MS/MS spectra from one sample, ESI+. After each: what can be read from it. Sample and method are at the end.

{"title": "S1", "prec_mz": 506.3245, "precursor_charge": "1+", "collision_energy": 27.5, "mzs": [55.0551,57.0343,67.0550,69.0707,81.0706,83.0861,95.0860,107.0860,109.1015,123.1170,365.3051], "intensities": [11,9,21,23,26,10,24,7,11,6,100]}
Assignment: LPE 20:2, C25H48NO7P, [M+H]+; lysophosphatidylethanolamine by its class-specific fragments.
Assigned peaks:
  365.3051 C23H41O3+
  123.1170 C9H15+
  109.1015 C8H13+
  107.0860 C8H11+
  95.0860 C7H11+
  83.0861 C6H11+
  81.0706 C6H9+
  69.0707 C5H9+
  67.0550 C5H7+
  57.0343 C3H5O+
  55.0551 C4H7+

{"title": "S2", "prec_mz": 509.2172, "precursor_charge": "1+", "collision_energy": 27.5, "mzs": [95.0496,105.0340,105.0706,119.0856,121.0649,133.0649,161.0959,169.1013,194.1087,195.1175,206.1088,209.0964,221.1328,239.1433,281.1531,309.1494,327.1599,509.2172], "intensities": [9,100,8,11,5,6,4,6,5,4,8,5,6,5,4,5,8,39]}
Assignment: Ion formula C29H33O8+; adduct and structure open.
Assigned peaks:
  509.2172 C29H33O8+ (precursor)
  327.1599 C20H23O4+
  309.1494 C20H21O3+
  281.1531 C19H21O2+
  239.1433 C17H19O+
  221.1328 C17H17+
  209.0964 C15H13O+
  195.1175 C15H15+
  169.1013 C13H13+
  161.0959 C11H13O+
  133.0649 C9H9O+
  121.0649 C8H9O+
  119.0856 C9H11+
  105.0706 C8H9+
  105.0340 C7H5O+
  95.0496 C6H7O+

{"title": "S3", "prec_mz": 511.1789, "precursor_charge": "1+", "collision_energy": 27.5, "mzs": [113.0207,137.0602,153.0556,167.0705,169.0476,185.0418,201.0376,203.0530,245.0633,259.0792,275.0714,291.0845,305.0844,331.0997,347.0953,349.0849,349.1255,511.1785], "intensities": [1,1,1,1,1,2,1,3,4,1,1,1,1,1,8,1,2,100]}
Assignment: Ion C22H32NaO12+, likely [M+Na]+ of C22H32O12; structure open.
Assigned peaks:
  511.1785 C22H32NaO12+ (precursor)
  349.1255 C16H22NaO7+
  347.0953 C12H20NaO10+
  331.0997 C12H20NaO9+
  305.0844 C10H18NaO9+
  291.0845 C13H16NaO6+
  275.0714 C18H11O3+
  259.0792 C9H16NaO7+
  245.0633 C8H14NaO7+
  203.0530 C6H12NaO6+
  201.0376 C6H10NaO6+
  185.0418 C6H10NaO5+
  169.0476 C6H10NaO4+
  167.0705 C9H11O3+
  153.0556 C8H9O3+
  137.0602 C8H9O2+
  113.0207 C3H6NaO3+
Chance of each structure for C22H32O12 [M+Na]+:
  0.23 Eugenol gentiobioside, C=CCc1ccc(OC2OC(COC3OC(CO)C(O)C(O)C3O)C(O)C(O)C2O)c(OC)c1
  0.77 not listed

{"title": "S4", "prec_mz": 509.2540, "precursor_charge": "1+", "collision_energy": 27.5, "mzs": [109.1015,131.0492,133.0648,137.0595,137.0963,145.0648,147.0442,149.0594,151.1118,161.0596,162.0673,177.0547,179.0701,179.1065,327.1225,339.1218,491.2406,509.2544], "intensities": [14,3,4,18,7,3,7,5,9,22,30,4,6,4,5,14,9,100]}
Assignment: Precursor ion composition C30H37O7+; no structure assigned.
Assigned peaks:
  509.2544 C30H37O7+ (precursor)
  327.1225 C19H19O5+
  179.1065 C11H15O2+
  179.0701 C10H11O3+
  177.0547 C10H9O3+
  162.0673 C10H10O2+•
  161.0596 C10H9O2+
  151.1118 C10H15O+
  149.0594 C9H9O2+
  147.0442 C9H7O2+
  145.0648 C10H9O+
  137.0963 C9H13O+
  137.0595 C8H9O2+
  133.0648 C9H9O+
  131.0492 C9H7O+
  109.1015 C8H13+

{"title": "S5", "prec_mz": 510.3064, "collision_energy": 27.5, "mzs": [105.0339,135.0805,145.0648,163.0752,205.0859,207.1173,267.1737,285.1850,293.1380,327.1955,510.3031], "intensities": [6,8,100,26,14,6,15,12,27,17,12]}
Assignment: No annotation.

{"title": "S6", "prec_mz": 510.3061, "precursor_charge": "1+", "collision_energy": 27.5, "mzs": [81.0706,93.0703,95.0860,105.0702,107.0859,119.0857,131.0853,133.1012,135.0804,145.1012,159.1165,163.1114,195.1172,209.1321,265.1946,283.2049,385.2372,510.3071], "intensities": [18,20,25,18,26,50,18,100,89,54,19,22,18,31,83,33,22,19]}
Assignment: Ion C27H44NO8+, likely [M+NH4]+ of C27H40O8; structure open.
Assigned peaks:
  510.3071 C27H44NO8+ (precursor)
  385.2372 C24H33O4+
  283.2049 C20H27O+
  265.1946 C20H25+
  209.1321 C16H17+
  195.1172 C15H15+
  163.1114 C11H15O+
  159.1165 C12H15+
  145.1012 C11H13+
  135.0804 C9H11O+
  133.1012 C10H13+
  131.0853 C10H11+
  119.0857 C9H11+
  107.0859 C8H11+
  105.0702 C8H9+
  95.0860 C7H11+
  93.0703 C7H9+
  81.0706 C6H9+

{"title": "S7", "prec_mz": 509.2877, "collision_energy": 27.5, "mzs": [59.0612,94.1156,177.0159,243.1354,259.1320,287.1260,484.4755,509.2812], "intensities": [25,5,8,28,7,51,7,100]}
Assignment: No annotation.

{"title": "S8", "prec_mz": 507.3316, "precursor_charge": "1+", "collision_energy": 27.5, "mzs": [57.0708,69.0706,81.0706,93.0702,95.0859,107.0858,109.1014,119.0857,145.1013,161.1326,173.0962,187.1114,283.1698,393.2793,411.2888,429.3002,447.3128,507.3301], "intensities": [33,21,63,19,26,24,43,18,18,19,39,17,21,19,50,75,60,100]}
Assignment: Ion formula C29H47O7+; adduct and structure open. Class: Steroids and steroid derivatives.
Assigned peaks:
  507.3301 C29H47O7+ (precursor)
  429.3002 C27H41O4+
  411.2888 C27H39O3+
  393.2793 C27H37O2+
  187.1114 C13H15O+
  173.0962 C12H13O+
  161.1326 C12H17+
  145.1013 C11H13+
  119.0857 C9H11+
  109.1014 C8H13+
  107.0858 C8H11+
  95.0859 C7H11+
  93.0702 C7H9+
  81.0706 C6H9+
  69.0706 C5H9+
  57.0708 C4H9+

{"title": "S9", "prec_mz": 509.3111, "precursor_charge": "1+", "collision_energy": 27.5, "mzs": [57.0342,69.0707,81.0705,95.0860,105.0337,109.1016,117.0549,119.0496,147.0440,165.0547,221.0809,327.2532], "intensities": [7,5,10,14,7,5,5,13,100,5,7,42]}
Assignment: Ion C28H45O8+, likely [M+H]+ of C28H44O8; structure open.
Assigned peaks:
  327.2532 C19H35O4+
  221.0809 C12H13O4+
  165.0547 C9H9O3+
  147.0440 C9H7O2+
  119.0496 C8H7O+
  117.0549 C5H9O3+
  109.1016 C8H13+
  105.0337 C7H5O+
  95.0860 C7H11+
  81.0705 C6H9+
  69.0707 C5H9+
  57.0342 C3H5O+

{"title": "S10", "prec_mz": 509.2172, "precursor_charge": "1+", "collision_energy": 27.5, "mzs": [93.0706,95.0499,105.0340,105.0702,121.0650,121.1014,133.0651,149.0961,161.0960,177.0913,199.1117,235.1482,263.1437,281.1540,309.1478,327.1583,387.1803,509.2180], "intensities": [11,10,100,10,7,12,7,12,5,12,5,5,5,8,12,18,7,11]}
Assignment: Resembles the [M+H-H2O]+ spectrum of 10-Deacetylbaccatin III (CC(=O)OC12COC1CC(O)C1(C)C(=O)C(O)C3=C(C)C(O)CC(O)(C(OC(=O)c4ccccc4)C21)C3(C)C, m/z 527.2276); the precursor differs by -H2O. (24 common, 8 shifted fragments) Ion formula C29H33O8+. The link is tentative.
Assigned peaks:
  509.2180 C29H33O8+ (precursor)
  309.1478 C20H21O3+
  281.1540 C19H21O2+
  263.1437 C19H19O+
  235.1482 C18H19+
  177.0913 C11H13O2+
  161.0960 C11H13O+
  149.0961 C10H13O+
  133.0651 C9H9O+
  121.1014 C9H13+
  121.0650 C8H9O+
  105.0702 C8H9+
  105.0340 C7H5O+
  95.0499 C6H7O+
  93.0706 C7H9+

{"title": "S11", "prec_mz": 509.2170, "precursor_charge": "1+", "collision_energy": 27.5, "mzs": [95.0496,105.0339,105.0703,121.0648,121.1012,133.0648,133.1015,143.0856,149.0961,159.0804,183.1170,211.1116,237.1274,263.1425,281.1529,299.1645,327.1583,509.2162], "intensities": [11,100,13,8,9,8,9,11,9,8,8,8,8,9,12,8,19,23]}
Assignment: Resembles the [M+H-H2O]+ spectrum of 10-Deacetylbaccatin III (CC(=O)OC12COC1CC(O)C1(C)C(=O)C(O)C3=C(C)C(O)CC(O)(C(OC(=O)c4ccccc4)C21)C3(C)C, m/z 527.2276); the precursor differs by -H2O. (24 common, 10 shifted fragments) That gives C29H33O8+. Treat the relationship as a lead only.
Assigned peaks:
  509.2162 C29H33O8+ (precursor)
  299.1645 C19H23O3+
  281.1529 C19H21O2+
  263.1425 C19H19O+
  211.1116 C15H15O+
  183.1170 C14H15+
  159.0804 C11H11O+
  149.0961 C10H13O+
  143.0856 C11H11+
  133.1015 C10H13+
  133.0648 C9H9O+
  121.1012 C9H13+
  121.0648 C8H9O+
  105.0703 C8H9+
  105.0339 C7H5O+
  95.0496 C6H7O+

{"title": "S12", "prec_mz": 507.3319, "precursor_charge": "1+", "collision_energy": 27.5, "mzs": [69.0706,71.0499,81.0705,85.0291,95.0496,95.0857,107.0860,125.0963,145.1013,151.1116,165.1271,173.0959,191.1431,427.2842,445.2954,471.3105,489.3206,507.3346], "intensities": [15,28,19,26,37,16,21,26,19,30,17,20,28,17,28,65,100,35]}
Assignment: Ion formula C29H47O7+; adduct and structure open.
Assigned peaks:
  507.3346 C29H47O7+ (precursor)
  489.3206 C29H45O6+
  471.3105 C29H43O5+
  445.2954 C27H41O5+
  427.2842 C27H39O4+
  191.1431 C13H19O+
  173.0959 C12H13O+
  165.1271 C11H17O+
  151.1116 C10H15O+
  145.1013 C11H13+
  125.0963 C8H13O+
  107.0860 C8H11+
  95.0857 C7H11+
  95.0496 C6H7O+
  85.0291 C4H5O2+
  81.0705 C6H9+
  71.0499 C4H7O+
  69.0706 C5H9+

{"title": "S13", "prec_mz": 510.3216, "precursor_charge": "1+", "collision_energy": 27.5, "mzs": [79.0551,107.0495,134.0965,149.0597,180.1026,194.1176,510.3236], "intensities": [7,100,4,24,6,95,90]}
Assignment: Ion formula probably C31H44NO5+.
Assigned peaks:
  510.3236 C31H44NO5+ (precursor)
  194.1176 C11H16NO2+
  180.1026 C10H14NO2+
  149.0597 C9H9O2+
  134.0965 C9H12N+
  107.0495 C7H7O+
  79.0551 C6H7+

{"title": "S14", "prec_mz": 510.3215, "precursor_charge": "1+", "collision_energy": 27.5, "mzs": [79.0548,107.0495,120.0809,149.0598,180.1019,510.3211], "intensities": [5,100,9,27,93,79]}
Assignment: Ion formula probably C31H44NO5+.
Assigned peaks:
  510.3211 C31H44NO5+ (precursor)
  180.1019 C10H14NO2+
  149.0598 C9H9O2+
  120.0809 C8H10N+
  107.0495 C7H7O+
  79.0548 C6H7+

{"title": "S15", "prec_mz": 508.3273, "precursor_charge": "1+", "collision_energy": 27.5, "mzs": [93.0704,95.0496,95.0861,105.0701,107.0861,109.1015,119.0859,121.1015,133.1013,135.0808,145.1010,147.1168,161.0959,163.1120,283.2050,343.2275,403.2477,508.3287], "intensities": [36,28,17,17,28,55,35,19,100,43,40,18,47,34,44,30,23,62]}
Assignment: Ion C28H46NO7+, likely [M+NH4]+ of C28H42O7; structure open.
Assigned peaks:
  508.3287 C28H46NO7+ (precursor)
  403.2477 C24H35O5+
  343.2275 C22H31O3+
  283.2050 C20H27O+
  163.1120 C11H15O+
  161.0959 C11H13O+
  147.1168 C11H15+
  145.1010 C11H13+
  135.0808 C9H11O+
  133.1013 C10H13+
  121.1015 C9H13+
  119.0859 C9H11+
  109.1015 C8H13+
  107.0861 C8H11+
  105.0701 C8H9+
  95.0861 C7H11+
  95.0496 C6H7O+
  93.0704 C7H9+

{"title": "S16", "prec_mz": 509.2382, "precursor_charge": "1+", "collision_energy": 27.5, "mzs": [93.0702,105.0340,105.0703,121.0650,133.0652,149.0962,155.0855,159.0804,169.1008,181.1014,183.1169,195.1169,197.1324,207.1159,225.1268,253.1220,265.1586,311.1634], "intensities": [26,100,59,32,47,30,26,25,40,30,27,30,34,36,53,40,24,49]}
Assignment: Ion formula C26H37O10+; adduct and structure open.
Assigned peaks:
  265.1586 C19H21O+
  253.1220 C17H17O2+
  225.1268 C16H17O+
  197.1324 C15H17+
  195.1169 C15H15+
  183.1169 C14H15+
  181.1014 C14H13+
  169.1008 C13H13+
  159.0804 C11H11O+
  155.0855 C12H11+
  149.0962 C10H13O+
  133.0652 C9H9O+
  121.0650 C8H9O+
  105.0703 C8H9+
  105.0340 C7H5O+
  93.0702 C7H9+

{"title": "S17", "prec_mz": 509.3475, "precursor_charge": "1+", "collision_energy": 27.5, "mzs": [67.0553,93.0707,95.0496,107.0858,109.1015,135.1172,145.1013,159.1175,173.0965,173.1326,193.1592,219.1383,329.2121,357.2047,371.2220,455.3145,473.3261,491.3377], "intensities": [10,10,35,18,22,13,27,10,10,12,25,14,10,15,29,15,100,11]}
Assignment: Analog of Makisteron-A (CC(CC(O)C(C)(O)C1CCC2(O)C3=CC(=O)C4CC(O)C(O)CC4(C)C3CCC12C)C(C)(C)O); mass difference +14.0157, +CH2. 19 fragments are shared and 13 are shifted. Formula C29H48O7, [M+H]+. Most simply one more CH2 (methylated form or homolog), position undetermined. The formula is firmer than the structure.
Assigned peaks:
  491.3377 C29H47O6+
  473.3261 C29H45O5+
  219.1383 C14H19O2+
  193.1592 C13H21O+
  173.1326 C13H17+
  173.0965 C12H13O+
  159.1175 C12H15+
  145.1013 C11H13+
  135.1172 C10H15+
  109.1015 C8H13+
  107.0858 C8H11+
  95.0496 C6H7O+
  93.0707 C7H9+
  67.0553 C5H7+

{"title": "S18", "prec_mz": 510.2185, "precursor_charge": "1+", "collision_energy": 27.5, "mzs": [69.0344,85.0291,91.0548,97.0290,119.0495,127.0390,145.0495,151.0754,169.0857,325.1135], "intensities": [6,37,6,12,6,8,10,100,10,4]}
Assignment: Ion C21H36NO13+, likely [M+NH4]+ of C21H32O13; structure open.
Assigned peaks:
  325.1135 C12H21O10+
  169.0857 C9H13O3+
  151.0754 C9H11O2+
  145.0495 C6H9O4+
  127.0390 C6H7O3+
  119.0495 C8H7O+
  97.0290 C5H5O2+
  91.0548 C7H7+
  85.0291 C4H5O2+
  69.0344 C4H5O+

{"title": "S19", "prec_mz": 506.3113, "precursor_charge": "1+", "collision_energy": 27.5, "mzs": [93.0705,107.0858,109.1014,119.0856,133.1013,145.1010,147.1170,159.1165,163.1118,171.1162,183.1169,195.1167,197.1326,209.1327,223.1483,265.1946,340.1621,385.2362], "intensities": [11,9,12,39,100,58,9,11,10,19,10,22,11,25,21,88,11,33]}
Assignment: Ion C28H44NO7+, likely [M+NH4]+ of C28H40O7; structure open.
Assigned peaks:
  265.1946 C20H25+
  223.1483 C17H19+
  209.1327 C16H17+
  197.1326 C15H17+
  195.1167 C15H15+
  183.1169 C14H15+
  171.1162 C13H15+
  163.1118 C11H15O+
  159.1165 C12H15+
  147.1170 C11H15+
  145.1010 C11H13+
  133.1013 C10H13+
  119.0856 C9H11+
  109.1014 C8H13+
  107.0858 C8H11+
  93.0705 C7H9+

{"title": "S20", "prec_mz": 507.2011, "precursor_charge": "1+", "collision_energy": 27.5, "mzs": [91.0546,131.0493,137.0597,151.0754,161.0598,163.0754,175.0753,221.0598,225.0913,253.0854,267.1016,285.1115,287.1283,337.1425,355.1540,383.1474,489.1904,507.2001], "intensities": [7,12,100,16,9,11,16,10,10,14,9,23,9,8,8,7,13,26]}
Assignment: Ion C29H31O8+, likely [M+H]+ of C29H30O8; structure open.
Assigned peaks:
  507.2001 C29H31O8+ (precursor)
  489.1904 C29H29O7+
  355.1540 C21H23O5+
  287.1283 C17H19O4+
  285.1115 C17H17O4+
  267.1016 C17H15O3+
  253.0854 C16H13O3+
  225.0913 C15H13O2+
  221.0598 C15H9O2+
  175.0753 C11H11O2+
  163.0754 C10H11O2+
  161.0598 C10H9O2+
  151.0754 C9H11O2+
  137.0597 C8H9O2+
  131.0493 C9H7O+
  91.0546 C7H7+

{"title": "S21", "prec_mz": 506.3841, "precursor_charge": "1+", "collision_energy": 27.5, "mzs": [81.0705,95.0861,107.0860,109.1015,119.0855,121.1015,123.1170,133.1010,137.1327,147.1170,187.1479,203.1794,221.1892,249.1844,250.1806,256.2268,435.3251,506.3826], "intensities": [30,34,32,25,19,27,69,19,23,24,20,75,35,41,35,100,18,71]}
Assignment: Ion formula C30H52NO5+; adduct and structure open.
Assigned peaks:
  506.3826 C30H52NO5+ (precursor)
  435.3251 C30H43O2+
  256.2268 C15H30NO2+
  250.1806 C15H24NO2+
  249.1844 C16H25O2+
  203.1794 C15H23+
  187.1479 C14H19+
  147.1170 C11H15+
  137.1327 C10H17+
  133.1010 C10H13+
  123.1170 C9H15+
  121.1015 C9H13+
  119.0855 C9H11+
  109.1015 C8H13+
  107.0860 C8H11+
  95.0861 C7H11+
  81.0705 C6H9+

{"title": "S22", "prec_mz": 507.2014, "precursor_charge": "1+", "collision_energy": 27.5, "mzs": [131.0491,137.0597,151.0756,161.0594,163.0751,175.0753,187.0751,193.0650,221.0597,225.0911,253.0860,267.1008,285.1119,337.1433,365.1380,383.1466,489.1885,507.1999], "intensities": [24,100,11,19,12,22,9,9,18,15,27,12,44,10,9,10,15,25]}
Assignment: Ion formula C29H31O8+; adduct and structure open.
Assigned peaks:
  507.1999 C29H31O8+ (precursor)
  365.1380 C22H21O5+
  337.1433 C21H21O4+
  285.1119 C17H17O4+
  253.0860 C16H13O3+
  225.0911 C15H13O2+
  221.0597 C15H9O2+
  193.0650 C14H9O+
  187.0751 C12H11O2+
  175.0753 C11H11O2+
  163.0751 C10H11O2+
  161.0594 C10H9O2+
  151.0756 C9H11O2+
  137.0597 C8H9O2+
  131.0491 C9H7O+

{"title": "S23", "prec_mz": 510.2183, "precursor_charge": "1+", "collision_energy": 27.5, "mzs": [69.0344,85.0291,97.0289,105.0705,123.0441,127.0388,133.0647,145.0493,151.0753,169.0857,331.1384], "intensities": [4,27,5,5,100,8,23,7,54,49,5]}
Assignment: Ion C21H36NO13+, likely [M+NH4]+ of C21H32O13; structure open.
Assigned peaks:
  331.1384 C15H23O8+
  169.0857 C9H13O3+
  151.0753 C9H11O2+
  145.0493 C6H9O4+
  133.0647 C9H9O+
  127.0388 C6H7O3+
  123.0441 C7H7O2+
  105.0705 C8H9+
  97.0289 C5H5O2+
  85.0291 C4H5O2+
  69.0344 C4H5O+

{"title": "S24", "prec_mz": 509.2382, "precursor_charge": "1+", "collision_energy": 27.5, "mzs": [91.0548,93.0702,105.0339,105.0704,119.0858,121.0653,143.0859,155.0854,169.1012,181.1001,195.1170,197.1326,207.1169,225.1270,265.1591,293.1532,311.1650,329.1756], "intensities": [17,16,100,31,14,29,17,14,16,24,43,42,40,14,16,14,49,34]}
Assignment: Ion formula C26H37O10+; adduct and structure open.
Assigned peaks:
  329.1756 C20H25O4+
  311.1650 C20H23O3+
  265.1591 C19H21O+
  225.1270 C16H17O+
  207.1169 C16H15+
  197.1326 C15H17+
  195.1170 C15H15+
  169.1012 C13H13+
  155.0854 C12H11+
  143.0859 C11H11+
  121.0653 C8H9O+
  119.0858 C9H11+
  105.0704 C8H9+
  105.0339 C7H5O+
  93.0702 C7H9+
  91.0548 C7H7+

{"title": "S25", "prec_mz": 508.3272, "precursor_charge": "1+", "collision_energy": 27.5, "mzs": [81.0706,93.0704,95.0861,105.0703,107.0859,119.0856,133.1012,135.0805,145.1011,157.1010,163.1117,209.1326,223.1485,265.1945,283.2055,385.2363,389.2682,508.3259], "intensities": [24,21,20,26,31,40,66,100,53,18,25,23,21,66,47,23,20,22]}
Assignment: Ion C28H46NO7+, likely [M+NH4]+ of C28H42O7; structure open.
Assigned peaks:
  508.3259 C28H46NO7+ (precursor)
  389.2682 C24H37O4+
  283.2055 C20H27O+
  265.1945 C20H25+
  223.1485 C17H19+
  209.1326 C16H17+
  163.1117 C11H15O+
  157.1010 C12H13+
  145.1011 C11H13+
  135.0805 C9H11O+
  133.1012 C10H13+
  119.0856 C9H11+
  107.0859 C8H11+
  105.0703 C8H9+
  95.0861 C7H11+
  93.0704 C7H9+
  81.0706 C6H9+

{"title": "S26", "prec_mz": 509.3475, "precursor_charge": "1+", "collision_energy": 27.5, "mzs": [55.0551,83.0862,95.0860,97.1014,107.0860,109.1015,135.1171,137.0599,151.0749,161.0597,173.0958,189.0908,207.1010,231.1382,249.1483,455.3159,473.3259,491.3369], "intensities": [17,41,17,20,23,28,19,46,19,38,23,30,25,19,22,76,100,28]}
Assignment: Ion formula C29H49O7+; adduct and structure open.
Assigned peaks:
  491.3369 C29H47O6+
  473.3259 C29H45O5+
  455.3159 C29H43O4+
  249.1483 C15H21O3+
  231.1382 C15H19O2+
  207.1010 C12H15O3+
  189.0908 C12H13O2+
  173.0958 C12H13O+
  161.0597 C10H9O2+
  151.0749 C9H11O2+
  137.0599 C8H9O2+
  135.1171 C10H15+
  109.1015 C8H13+
  107.0860 C8H11+
  97.1014 C7H13+
  95.0860 C7H11+
  83.0862 C6H11+
  55.0551 C4H7+

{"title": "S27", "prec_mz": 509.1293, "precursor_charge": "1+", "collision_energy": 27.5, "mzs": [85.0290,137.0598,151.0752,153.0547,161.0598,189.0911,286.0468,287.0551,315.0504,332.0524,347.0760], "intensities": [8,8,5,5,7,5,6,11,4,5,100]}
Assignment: Ion C23H25O13+, likely [M+H]+ of C23H24O13; structure open. Class: Flavonoids.
Assigned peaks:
  347.0760 C17H15O8+
  315.0504 C16H11O7+
  287.0551 C15H11O6+
  189.0911 C12H13O2+
  161.0598 C10H9O2+
  153.0547 C8H9O3+
  151.0752 C9H11O2+
  137.0598 C8H9O2+
  85.0290 C4H5O2+
Chance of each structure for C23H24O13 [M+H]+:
  0.30 Syringetin-3-O-glucoside, COc1cc(-c2oc3cc(O)cc(O)c3c(=O)c2OC2OC(CO)C(O)C(O)C2O)cc(OC)c1O
  0.70 not listed

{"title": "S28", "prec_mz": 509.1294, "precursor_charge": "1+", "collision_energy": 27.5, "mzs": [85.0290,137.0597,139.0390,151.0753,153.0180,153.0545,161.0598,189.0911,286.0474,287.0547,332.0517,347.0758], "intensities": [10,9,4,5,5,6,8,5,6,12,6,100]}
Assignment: Ion C23H25O13+, likely [M+H]+ of C23H24O13; structure open. Class: Flavonoids.
Assigned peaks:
  347.0758 C17H15O8+
  287.0547 C15H11O6+
  189.0911 C12H13O2+
  161.0598 C10H9O2+
  153.0545 C8H9O3+
  153.0180 C7H5O4+
  151.0753 C9H11O2+
  139.0390 C7H7O3+
  137.0597 C8H9O2+
  85.0290 C4H5O2+
Chance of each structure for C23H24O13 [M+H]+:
  0.30 Syringetin-3-O-glucoside, COc1cc(-c2oc3cc(O)cc(O)c3c(=O)c2OC2OC(CO)C(O)C(O)C2O)cc(OC)c1O
  0.70 not listed

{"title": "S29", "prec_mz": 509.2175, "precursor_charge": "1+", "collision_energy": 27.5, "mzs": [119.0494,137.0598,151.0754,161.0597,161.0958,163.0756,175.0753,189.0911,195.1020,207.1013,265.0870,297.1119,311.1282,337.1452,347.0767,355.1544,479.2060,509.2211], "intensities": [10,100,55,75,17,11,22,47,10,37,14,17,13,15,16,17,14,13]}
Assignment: Ion formula C29H33O8+; adduct and structure open.
Assigned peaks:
  509.2211 C29H33O8+ (precursor)
  479.2060 C28H31O7+
  355.1544 C21H23O5+
  347.0767 C17H15O8+
  311.1282 C19H19O4+
  297.1119 C18H17O4+
  265.0870 C17H13O3+
  207.1013 C12H15O3+
  195.1020 C11H15O3+
  189.0911 C12H13O2+
  175.0753 C11H11O2+
  163.0756 C10H11O2+
  161.0958 C11H13O+
  161.0597 C10H9O2+
  151.0754 C9H11O2+
  137.0598 C8H9O2+
  119.0494 C8H7O+

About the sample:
Organism listed for the study: Taxus wallichiana var. chinensis
Mass spectrometer: Q Exactive
Project: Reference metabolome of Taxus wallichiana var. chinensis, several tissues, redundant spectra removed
